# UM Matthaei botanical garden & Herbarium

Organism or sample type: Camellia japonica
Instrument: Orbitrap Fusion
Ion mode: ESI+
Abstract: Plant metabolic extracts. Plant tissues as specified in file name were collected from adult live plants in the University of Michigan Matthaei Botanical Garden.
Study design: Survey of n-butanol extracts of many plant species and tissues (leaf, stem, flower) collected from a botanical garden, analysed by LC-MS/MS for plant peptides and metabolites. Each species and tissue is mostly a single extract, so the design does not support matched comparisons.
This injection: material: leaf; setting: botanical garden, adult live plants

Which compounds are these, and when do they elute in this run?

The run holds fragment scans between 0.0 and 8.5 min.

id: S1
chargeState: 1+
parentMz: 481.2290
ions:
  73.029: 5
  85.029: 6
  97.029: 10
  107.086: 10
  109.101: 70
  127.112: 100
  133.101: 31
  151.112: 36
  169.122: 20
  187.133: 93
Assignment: Ion formula C21H37O12+; adduct and structure open. Likely class: Fatty Acyls. RT 5.1 min.

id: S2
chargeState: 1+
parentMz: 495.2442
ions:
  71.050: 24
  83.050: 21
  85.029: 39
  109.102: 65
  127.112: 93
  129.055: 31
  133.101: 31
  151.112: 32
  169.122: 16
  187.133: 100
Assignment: Ion formula probably C22H39O12+. RT 5.2 min.

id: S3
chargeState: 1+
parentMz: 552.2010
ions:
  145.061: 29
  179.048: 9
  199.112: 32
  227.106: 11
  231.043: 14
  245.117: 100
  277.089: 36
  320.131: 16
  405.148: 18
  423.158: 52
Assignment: C25H34N3O9S+; most likely C25H33N3O9S as [M+H]+. No structure assigned. Likely class: Carboxylic acids and derivatives. RT 5.2 min.

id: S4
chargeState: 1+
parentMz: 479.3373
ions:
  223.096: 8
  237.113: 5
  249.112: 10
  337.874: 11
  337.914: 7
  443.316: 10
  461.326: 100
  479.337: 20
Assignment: C28H47O6+; most likely C28H46O6 as [M+H]+. No structure assigned. RT 6.6 min.

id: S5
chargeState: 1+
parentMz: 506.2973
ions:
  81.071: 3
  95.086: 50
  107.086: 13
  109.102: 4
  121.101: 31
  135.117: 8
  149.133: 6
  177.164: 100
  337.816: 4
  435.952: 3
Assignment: C24H44NO10+; most likely C24H40O10 as [M+NH4]+. No structure assigned. RT 6.0 min.
Structure candidates for C24H40O10 [M+NH4]+, most likely first: alpha-Ionol O-[arabinosyl-(1->6)-glucoside], CC1=CCCC(C)(C)C1C=CC(C)OC1OC(COC2OC(CO)C(O)C2O)C(O)C(O)C1O: 0.23; CC1=C(C=CC(C)OC2OC(COC3OCC(O)C(O)C3O)C(O)C(O)C2O)C(C)(C)CCC1 (in silico): 0.12; none of these: 0.65

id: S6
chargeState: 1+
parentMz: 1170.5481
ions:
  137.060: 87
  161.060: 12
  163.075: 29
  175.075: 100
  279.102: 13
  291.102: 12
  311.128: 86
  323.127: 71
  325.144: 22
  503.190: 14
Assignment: C60H84NO22+; most likely C30H40O11 as [2M+NH4]+. No structure assigned. Likely class: 2-arylbenzofuran flavonoids. Another ion of the same compound would help confirm this. RT 6.7 min.

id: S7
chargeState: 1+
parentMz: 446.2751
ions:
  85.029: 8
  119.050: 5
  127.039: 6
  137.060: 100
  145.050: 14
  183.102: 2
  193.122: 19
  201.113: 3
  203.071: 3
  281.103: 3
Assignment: C22H40NO8+; most likely C22H36O8 as [M+NH4]+. No structure assigned. RT 7.1 min.

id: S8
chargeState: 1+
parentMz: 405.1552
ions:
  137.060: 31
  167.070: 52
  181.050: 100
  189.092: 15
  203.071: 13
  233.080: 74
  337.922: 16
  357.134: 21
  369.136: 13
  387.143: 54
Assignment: C21H25O8+; most likely C21H24O8 as [M+H]+. No structure assigned. RT 6.1 min.
Structure candidates for C21H24O8 [M+H]+, most likely first: COc1cc(C2OCC(C(=O)c3cc(OC)c(O)c(OC)c3)C2CO)ccc1O: 0.46; none of these: 0.54
